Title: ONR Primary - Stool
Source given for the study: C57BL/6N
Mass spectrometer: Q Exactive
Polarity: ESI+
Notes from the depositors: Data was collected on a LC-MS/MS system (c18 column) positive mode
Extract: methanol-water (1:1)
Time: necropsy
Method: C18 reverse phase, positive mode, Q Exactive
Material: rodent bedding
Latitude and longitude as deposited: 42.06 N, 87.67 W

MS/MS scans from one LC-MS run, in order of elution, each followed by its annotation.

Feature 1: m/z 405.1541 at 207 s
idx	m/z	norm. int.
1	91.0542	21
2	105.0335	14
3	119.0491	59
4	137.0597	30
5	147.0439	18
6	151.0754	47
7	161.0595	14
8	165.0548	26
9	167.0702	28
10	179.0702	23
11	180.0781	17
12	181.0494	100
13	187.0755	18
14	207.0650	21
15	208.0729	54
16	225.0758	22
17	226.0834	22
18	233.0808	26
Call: C21H25O8+; most likely C21H24O8 as [M+H]+. No structure assigned. Confidence 0.90.
Candidates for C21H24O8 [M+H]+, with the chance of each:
- COc1cc(C=CCO)ccc1OC(CO)C(=O)c1cc(OC)c(O)c(OC)c1 (in silico), p=14%
- something else, p=86%

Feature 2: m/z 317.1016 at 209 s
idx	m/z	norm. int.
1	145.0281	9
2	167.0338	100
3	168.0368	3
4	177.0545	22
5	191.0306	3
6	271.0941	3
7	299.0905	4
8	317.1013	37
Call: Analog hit: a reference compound | COc1cc(C=CC(=O)c2c(O)cc(C)oc2=O)ccc1O | [M+H]+ | delta +14.0157 | +CH2. Formula C17H16O6, [M+H]+. The scaffold is a hypothesis.

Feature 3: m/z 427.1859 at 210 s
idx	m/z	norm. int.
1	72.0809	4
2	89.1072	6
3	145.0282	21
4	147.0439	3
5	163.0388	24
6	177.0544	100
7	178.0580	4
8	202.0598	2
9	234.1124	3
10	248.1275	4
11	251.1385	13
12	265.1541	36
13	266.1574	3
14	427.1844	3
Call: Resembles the [M+H]+ spectrum of Diferuloyl putrescine (COc1cc(C=CC(=O)NCCCCNC(=O)C=Cc2ccc(O)c(OC)c2)ccc1O, m/z 441.2020); the precursor differs by -CH2. Ion C23H27N2O6+, neutral C23H26N2O6. The link is tentative.

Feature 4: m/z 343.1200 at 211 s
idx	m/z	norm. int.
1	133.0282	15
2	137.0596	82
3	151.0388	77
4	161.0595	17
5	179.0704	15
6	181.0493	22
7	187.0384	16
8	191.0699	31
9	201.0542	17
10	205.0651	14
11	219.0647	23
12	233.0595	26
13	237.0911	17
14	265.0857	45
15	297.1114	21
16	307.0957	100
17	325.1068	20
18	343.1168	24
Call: Unassigned.

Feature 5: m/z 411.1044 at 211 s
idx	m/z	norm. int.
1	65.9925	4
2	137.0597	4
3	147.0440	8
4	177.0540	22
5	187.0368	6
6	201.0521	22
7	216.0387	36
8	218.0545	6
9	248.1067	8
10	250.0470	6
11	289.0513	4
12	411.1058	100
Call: C20H20NaO8+; most likely C20H20O8 as [M+Na]+. No structure assigned. Confidence 0.95.
Candidates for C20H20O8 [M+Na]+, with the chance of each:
- COc1cc(C(=O)C(CO)Oc2ccc(C=CC(=O)O)cc2OC)ccc1O (in silico), p=15%
- COC1=C(O)C=CC(C=CC(=O)O)(Oc2ccc(C=CC(=O)O)cc2OC)C1, p=3%
- something else, p=82%

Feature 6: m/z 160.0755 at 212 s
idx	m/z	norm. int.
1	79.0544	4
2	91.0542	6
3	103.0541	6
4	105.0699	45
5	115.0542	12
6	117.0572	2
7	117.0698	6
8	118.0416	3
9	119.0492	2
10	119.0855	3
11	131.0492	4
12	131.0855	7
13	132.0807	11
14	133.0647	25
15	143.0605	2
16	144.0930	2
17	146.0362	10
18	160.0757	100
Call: The ion is C10H10NO+. Confidence 1.00.

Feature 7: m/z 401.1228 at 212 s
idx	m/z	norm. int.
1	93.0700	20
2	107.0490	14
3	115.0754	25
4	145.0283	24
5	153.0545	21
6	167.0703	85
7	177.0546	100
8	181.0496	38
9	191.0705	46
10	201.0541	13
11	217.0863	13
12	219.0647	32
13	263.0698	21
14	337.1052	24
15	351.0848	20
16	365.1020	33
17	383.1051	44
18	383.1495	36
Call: Ion formula probably C21H21O8+. Confidence 0.88.

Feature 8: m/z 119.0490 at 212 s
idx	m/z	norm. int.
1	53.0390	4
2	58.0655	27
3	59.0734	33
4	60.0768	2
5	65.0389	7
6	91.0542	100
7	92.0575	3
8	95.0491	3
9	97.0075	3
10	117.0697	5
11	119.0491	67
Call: The ion is C8H7O+. Possibly formed in the source. Confidence 1.00.

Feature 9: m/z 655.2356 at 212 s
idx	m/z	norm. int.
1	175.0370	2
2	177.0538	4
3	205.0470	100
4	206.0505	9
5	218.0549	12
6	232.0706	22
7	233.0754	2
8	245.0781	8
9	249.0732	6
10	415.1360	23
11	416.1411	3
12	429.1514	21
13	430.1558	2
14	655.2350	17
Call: C32H40NaO13+; most likely C32H40O13 as [M+Na]+. No structure assigned. Confidence 0.98.
Candidates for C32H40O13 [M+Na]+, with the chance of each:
- COc1cc(C(O)C(CO)Oc2c(OC)cc(C(O)C(CO)Oc3c(OC)cc(C=CCO)cc3OC)cc2OC)ccc1O (in silico), p=8%
- COc1cc(C(O)C(CO)Oc2c(OC)cc(C=CCO)cc2OC)ccc1OC(CO)C(O)c1cc(OC)c(O)c(OC)c1 (in silico), p=3%
- something else, p=89%

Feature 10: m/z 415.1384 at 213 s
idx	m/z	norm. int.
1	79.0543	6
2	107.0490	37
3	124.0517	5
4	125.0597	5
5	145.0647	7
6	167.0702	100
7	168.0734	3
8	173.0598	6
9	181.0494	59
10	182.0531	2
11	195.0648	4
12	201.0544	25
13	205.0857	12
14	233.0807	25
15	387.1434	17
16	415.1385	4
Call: The ion is C22H23O8+. Confidence 0.99. Possibly an in-source product of 9.

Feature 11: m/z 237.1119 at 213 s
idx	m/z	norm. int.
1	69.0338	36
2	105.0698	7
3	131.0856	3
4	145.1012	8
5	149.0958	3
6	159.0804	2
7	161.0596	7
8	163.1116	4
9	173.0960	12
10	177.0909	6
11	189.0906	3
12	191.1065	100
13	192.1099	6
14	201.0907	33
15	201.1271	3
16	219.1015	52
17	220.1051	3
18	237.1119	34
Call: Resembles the [M+H]+ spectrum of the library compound (CC(C(=O)O)=C1CCC2(C)CCC(O)C(C)C2C1=O, m/z 267.1591); the precursor differs by -C2H6. Ion C13H17O4+, neutral C13H16O4. The scaffold is a hypothesis.

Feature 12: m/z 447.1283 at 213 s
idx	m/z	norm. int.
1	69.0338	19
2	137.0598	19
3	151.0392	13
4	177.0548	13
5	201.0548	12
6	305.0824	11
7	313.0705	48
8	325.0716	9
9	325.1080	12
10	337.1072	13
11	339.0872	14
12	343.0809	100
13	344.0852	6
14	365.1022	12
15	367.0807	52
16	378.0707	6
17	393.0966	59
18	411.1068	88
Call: The ion is C22H23O10+. Class: Flavonoids. Confidence 1.00.

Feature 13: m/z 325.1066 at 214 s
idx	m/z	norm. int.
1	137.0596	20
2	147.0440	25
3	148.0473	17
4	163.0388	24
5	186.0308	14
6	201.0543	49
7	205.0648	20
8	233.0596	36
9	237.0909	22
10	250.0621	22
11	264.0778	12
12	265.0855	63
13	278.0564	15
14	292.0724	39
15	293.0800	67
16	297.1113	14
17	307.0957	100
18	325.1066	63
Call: The ion is C19H17O5+. Confidence 1.00.

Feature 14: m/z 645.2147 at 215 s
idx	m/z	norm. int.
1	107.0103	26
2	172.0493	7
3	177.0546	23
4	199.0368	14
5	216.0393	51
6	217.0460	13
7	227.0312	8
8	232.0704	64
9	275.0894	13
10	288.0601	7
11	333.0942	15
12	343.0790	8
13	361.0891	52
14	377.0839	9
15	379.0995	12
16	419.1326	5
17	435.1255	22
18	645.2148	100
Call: C30H38NaO14+; most likely C30H38O14 as [M+Na]+. No structure assigned. Confidence 1.00.

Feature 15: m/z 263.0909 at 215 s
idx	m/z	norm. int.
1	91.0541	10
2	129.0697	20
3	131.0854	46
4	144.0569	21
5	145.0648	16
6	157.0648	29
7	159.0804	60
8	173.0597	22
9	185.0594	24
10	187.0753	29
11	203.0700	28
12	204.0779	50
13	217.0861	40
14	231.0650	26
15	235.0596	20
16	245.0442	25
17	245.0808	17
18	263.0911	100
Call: The ion is C14H15O5+. Confidence 0.98.

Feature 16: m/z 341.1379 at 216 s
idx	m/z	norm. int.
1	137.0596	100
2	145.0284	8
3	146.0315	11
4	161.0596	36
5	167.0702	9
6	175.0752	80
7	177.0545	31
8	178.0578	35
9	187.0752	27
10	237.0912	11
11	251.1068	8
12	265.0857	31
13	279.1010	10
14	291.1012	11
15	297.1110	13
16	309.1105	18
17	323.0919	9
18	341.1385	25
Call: The ion is C20H21O5+. Confidence 1.00.

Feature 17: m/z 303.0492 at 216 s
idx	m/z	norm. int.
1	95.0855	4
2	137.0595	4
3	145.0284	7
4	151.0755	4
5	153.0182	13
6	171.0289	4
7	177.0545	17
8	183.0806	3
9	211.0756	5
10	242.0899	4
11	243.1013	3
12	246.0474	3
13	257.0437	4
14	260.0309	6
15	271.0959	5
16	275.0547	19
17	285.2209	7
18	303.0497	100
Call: The ion is C15H11O7+. Confidence 0.98.

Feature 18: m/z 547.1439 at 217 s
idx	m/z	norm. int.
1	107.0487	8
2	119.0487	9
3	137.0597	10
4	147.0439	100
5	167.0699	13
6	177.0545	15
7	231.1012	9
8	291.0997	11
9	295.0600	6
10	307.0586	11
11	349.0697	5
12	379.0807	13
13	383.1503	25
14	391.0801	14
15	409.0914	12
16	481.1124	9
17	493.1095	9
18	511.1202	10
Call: The ion is C26H27O13+. Confidence 0.97.

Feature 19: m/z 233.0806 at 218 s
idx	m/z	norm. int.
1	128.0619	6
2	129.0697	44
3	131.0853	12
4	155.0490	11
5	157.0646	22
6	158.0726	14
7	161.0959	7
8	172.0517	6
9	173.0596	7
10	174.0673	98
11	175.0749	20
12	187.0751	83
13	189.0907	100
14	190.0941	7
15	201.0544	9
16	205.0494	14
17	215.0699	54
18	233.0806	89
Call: C13H13O4+; most likely C13H12O4 as [M+H]+. No structure assigned. Confidence 0.94.

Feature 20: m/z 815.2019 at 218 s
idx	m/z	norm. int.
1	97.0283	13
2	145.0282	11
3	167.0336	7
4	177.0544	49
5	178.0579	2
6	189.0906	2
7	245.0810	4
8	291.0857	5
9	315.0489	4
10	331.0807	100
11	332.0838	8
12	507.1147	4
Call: COc1cc(-c2cc(=O)c3c(O)cc(OC4OC(C(=O)O)C(O)C(O)C4OC4OC(COC(=O)C=Cc5ccc(O)cc5)C(O)C(O)C4O)cc3o2)cc(OC)c1O or a close isomer (C38H38O20, [M+H]+). Class: Flavonoids. Confidence 0.92.
